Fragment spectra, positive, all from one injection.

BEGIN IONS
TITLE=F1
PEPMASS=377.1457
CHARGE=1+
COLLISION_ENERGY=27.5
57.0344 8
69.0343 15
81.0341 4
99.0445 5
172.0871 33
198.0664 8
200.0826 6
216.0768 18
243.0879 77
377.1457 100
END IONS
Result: Neutral formula C17H20N4O6 ([M+H]+); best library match Riboflavin, SMILES Cc1cc2nc3c(=O)[nH]c(=O)nc-3n(CC(O)C(O)C(O)CO)c2cc1C. (Organoheterocyclic compounds / Pteridines and derivatives).

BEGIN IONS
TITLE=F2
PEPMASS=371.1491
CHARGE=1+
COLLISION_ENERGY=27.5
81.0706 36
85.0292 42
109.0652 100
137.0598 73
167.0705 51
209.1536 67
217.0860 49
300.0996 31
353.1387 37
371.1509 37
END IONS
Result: Ion formula C21H23O6+; adduct and structure open.

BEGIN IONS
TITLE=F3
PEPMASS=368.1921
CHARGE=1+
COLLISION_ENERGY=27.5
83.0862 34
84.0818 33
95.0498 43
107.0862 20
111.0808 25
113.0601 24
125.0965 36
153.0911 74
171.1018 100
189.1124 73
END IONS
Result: Ion formula C15H30NO9+; adduct and structure open.

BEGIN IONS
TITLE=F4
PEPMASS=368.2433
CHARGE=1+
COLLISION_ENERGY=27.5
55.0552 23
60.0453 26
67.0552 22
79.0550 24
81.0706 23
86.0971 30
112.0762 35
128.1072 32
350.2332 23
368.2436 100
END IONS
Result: Ion formula C20H34NO5+; adduct and structure open.

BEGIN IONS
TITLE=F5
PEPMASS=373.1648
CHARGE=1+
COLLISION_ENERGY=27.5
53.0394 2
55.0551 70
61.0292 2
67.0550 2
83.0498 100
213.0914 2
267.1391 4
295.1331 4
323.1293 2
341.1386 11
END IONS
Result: Ion formula C21H25O6+; adduct and structure open.

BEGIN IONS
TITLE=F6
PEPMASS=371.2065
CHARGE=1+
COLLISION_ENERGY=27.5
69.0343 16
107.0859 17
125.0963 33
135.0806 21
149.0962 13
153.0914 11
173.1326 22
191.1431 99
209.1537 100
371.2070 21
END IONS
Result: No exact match. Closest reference: a known compound, CC(=O)CCC1=C(C)C(OC2OC(CO)C(O)C(O)C2O)C(O)CC1(C)C ([M+H]+ 389.2170), shifted by -18.0106 (-H2O). 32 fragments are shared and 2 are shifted. That gives C19H31O7+. Reads as water lost: an anhydro form, or an in-source dehydration ion of the same compound. The formula is firmer than the structure.

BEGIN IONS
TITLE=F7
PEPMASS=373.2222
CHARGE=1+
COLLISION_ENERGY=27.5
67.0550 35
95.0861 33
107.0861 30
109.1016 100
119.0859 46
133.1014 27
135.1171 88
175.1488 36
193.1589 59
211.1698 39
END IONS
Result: C19H33O7+; most likely C19H32O7 as [M+H]+. No structure assigned. Class: Fatty Acyls.

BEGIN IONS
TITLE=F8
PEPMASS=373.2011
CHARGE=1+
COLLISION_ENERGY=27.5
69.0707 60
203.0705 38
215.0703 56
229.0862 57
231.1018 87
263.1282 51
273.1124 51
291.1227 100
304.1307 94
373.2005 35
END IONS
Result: Ion formula C22H29O5+; adduct and structure open.

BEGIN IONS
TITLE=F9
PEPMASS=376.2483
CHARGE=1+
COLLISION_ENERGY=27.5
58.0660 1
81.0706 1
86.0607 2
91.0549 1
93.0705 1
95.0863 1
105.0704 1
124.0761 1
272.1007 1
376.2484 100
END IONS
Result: Ion formula C22H34NO4+; adduct and structure open.
Candidates for C22H33NO4 [M+H]+, with the chance of each: 0.04 CC1(O)C2CCC3(C4CC5C6(C)CCCC5(C(O4)N4CCOC46)C3C2)C1O; 0.04 CC12CCCC3(CN4CCOC41)C1CC4CCC1(CCC23)C(=O)C4(O)CO (in silico); 0.03 CC12CCCC3(C4OCCN4C1)C2CCC12CCC(CC13)C(O)(CO)C2=O (in silico); 0.89 something else

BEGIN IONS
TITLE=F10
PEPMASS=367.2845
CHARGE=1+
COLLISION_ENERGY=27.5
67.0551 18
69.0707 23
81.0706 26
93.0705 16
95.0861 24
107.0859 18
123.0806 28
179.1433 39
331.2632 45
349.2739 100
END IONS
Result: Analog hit: FA 18:2;O3 | [M+H-H2O]+ | delta +56.0626 | +C4H8. (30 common, 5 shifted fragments) Ion formula C22H39O4+. Treat the relationship as a lead only.

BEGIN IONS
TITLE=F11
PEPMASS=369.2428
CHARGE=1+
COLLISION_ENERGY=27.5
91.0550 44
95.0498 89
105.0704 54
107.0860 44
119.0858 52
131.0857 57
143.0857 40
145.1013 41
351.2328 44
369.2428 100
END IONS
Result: Ion formula C24H33O3+; adduct and structure open.

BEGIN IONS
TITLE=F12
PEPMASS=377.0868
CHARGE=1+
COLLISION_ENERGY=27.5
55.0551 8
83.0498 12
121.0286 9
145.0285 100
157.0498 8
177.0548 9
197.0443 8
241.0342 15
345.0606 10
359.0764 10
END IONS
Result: Ion formula C18H17O9+; adduct and structure open.

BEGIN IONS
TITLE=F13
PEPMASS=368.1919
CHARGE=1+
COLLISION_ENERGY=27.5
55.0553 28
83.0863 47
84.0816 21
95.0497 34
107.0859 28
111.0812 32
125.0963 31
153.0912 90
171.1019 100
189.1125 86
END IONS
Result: Ion formula C15H30NO9+; adduct and structure open.

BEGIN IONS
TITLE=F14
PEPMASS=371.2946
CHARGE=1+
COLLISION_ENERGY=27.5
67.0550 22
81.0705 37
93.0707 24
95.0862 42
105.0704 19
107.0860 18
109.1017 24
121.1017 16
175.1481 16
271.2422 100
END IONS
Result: Ion formula C25H39O2+; adduct and structure open. Class: Steroids and steroid derivatives.
Candidates for C25H42O4 [M+H-2H2O]+, with the chance of each: 0.08 CC(CC(C)C1CCC2C3C(O)CC4CC(O)CCC4(C)C3CCC12C)C(=O)O; 0.05 Homochenodeoxycholic acid, CC(CCCC(=O)O)C1CCC2C3C(O)CC4CC(O)CCC4(C)C3CCC12C; 0.87 something else

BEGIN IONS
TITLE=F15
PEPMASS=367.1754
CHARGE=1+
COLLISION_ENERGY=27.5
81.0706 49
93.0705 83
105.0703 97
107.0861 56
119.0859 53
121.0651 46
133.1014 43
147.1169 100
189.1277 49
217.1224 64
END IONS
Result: C19H27O7+; most likely C19H26O7 as [M+H]+. No structure assigned.

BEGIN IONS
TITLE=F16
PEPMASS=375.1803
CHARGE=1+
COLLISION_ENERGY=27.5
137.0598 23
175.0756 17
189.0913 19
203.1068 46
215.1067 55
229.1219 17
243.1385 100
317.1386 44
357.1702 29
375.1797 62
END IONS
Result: Ion formula C21H27O6+; adduct and structure open.

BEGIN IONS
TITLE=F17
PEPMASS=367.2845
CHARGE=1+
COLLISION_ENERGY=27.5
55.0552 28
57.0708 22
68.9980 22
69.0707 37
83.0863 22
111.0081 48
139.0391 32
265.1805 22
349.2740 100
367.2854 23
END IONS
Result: C22H39O4+; most likely C22H38O4 as [M+H]+. No structure assigned. Class: Fatty Acyls.
Candidates for C22H38O4 [M+H]+, with the chance of each: 0.13 4-hydroxy-6-(11-hydroxyheptadecyl)-pyran-2-one, CCCCCCC(O)CCCCCCCCCCc1cc(O)cc(=O)o1; 0.03 O=c1cc(O)cc(CCCCCCCCCCCCCCCCCO)o1 (in silico); 0.84 something else

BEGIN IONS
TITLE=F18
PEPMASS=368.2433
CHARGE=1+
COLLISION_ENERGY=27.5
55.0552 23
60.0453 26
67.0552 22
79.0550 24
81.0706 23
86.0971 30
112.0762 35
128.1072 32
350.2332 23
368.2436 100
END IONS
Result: Ion formula C20H34NO5+; adduct and structure open.

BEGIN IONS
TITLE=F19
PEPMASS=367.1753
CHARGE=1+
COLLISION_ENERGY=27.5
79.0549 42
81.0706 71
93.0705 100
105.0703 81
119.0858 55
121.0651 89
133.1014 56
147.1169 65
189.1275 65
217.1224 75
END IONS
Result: C19H27O7+; most likely C19H26O7 as [M+H]+. No structure assigned.

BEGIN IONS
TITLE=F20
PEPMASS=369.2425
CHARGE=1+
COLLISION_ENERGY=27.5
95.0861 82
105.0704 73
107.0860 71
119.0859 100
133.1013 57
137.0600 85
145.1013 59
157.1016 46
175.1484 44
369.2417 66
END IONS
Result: Ion formula C24H33O3+; adduct and structure open.

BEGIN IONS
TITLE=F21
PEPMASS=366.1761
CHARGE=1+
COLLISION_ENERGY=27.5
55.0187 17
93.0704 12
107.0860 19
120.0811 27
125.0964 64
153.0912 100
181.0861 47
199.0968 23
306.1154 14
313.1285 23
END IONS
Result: Ion formula C15H28NO9+; adduct and structure open.

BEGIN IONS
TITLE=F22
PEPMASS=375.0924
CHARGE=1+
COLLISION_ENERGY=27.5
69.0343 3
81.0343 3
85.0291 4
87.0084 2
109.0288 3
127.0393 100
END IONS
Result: Ion formula C15H19O11+; adduct and structure open.

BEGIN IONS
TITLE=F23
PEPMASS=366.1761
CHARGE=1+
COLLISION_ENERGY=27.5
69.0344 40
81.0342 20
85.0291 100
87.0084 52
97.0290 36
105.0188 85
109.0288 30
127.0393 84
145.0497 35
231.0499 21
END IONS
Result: C15H28NO9+; most likely C15H24O9 as [M+NH4]+. No structure assigned.
Candidates for C15H24O9 [M+NH4]+, with the chance of each: 0.43 CCC=CCCOC1OC(COC(=O)CC(=O)O)C(O)C(O)C1O; 0.57 something else

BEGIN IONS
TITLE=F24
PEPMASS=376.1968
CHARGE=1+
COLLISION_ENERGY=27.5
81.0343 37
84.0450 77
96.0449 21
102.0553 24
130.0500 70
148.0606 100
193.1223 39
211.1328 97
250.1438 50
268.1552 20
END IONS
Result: Ion formula C17H30NO8+; adduct and structure open.

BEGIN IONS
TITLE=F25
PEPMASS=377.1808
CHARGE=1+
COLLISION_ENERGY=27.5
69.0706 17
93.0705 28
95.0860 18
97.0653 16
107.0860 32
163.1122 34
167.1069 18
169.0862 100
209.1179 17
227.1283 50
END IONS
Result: Best ion formula, uncertain: C17H29O9+.

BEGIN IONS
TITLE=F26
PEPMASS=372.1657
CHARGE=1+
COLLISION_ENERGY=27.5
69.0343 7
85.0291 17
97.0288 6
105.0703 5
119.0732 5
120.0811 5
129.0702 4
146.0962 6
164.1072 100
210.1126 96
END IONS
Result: C17H26NO8+; most likely C17H25NO8 as [M+H]+. No structure assigned. Class: Carboxylic acids and derivatives.
Candidates for C17H25NO8 [M+H]+, with the chance of each: 0.21 O=C(O)C(Cc1ccccc1)NCCOC1OC(CO)C(O)C(O)C1O (in silico); 0.79 something else

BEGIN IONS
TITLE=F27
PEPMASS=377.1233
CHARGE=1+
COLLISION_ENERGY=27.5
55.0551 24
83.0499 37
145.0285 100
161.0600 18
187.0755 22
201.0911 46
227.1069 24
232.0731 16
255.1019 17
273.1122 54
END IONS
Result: Best ion formula, uncertain: C19H21O8+.

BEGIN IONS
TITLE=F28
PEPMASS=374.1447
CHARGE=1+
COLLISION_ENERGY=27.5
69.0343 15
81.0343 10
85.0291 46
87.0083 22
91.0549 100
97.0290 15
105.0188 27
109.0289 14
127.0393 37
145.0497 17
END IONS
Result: Ion formula C16H24NO9+; adduct and structure open. Class: Organooxygen compounds.

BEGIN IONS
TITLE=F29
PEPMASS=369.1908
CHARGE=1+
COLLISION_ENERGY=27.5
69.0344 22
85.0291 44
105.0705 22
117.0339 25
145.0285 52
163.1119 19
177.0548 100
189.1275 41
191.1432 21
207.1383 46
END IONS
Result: Ion formula C19H29O7+; adduct and structure open.

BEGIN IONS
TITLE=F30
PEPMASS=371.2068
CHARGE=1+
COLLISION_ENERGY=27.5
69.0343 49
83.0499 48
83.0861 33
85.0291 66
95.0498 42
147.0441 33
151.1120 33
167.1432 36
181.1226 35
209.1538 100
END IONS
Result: Ion formula C19H31O7+; adduct and structure open.

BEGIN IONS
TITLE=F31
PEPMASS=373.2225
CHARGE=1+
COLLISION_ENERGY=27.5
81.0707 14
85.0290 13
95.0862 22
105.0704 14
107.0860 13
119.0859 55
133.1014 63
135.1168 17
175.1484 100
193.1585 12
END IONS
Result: C19H33O7+; most likely C19H32O7 as [M+H]+. No structure assigned.

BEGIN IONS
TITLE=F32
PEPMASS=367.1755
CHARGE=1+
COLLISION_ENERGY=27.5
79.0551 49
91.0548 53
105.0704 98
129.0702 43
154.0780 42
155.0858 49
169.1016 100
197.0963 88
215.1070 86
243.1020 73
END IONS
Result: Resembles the [M+H]+ spectrum of a known compound (C=C(C)C(=O)OC1CC(C)(O)C(=O)CC(O)C(C)=CC2OC(=O)C(=C)C21, m/z 365.1595); the precursor differs by +H2. 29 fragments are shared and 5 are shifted. Likely C19H26O7, observed as [M+H]+. The formula is firmer than the structure.

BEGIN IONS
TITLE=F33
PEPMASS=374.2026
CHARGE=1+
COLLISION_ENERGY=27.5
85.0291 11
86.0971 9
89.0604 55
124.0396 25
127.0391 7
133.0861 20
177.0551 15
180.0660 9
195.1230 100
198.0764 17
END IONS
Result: Ion formula C14H32NO10+; adduct and structure open. Class: Organooxygen compounds.

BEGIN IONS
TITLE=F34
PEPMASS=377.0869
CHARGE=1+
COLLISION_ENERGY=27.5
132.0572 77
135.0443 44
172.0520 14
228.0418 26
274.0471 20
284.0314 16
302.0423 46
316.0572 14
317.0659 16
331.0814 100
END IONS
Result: Best ion formula, uncertain: C18H17O9+.

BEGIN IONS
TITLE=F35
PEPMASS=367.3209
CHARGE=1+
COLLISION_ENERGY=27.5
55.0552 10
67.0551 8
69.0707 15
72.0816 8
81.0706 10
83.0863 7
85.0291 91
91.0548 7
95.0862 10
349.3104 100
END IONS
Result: Ion formula C23H43O3+; adduct and structure open.

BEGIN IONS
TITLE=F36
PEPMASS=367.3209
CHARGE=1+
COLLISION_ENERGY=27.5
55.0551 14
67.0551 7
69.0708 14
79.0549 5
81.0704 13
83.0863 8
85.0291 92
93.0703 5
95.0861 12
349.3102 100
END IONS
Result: Ion formula C23H43O3+; adduct and structure open.

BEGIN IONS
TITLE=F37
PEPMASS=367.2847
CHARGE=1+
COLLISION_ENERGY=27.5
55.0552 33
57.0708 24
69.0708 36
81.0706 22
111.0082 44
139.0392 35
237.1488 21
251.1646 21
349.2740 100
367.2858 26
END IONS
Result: C22H39O4+; most likely C22H38O4 as [M+H]+. No structure assigned.
Candidates for C22H38O4 [M+H]+, with the chance of each: 0.13 4-hydroxy-6-(11-hydroxyheptadecyl)-pyran-2-one, CCCCCCC(O)CCCCCCCCCCc1cc(O)cc(=O)o1; 0.03 O=c1cc(O)cc(CCCCCCCCCCCCCCCCCO)o1 (in silico); 0.84 something else

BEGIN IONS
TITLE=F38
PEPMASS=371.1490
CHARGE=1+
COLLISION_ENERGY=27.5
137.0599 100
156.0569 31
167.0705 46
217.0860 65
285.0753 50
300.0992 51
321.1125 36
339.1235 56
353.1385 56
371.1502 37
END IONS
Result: Ion formula C21H23O6+; adduct and structure open.

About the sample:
Organism listed for the study: Helianthus annuus
Acquired on: Q Exactive
Project: Reference metabolome of Helianthus annuus, several tissues, redundant spectra removed
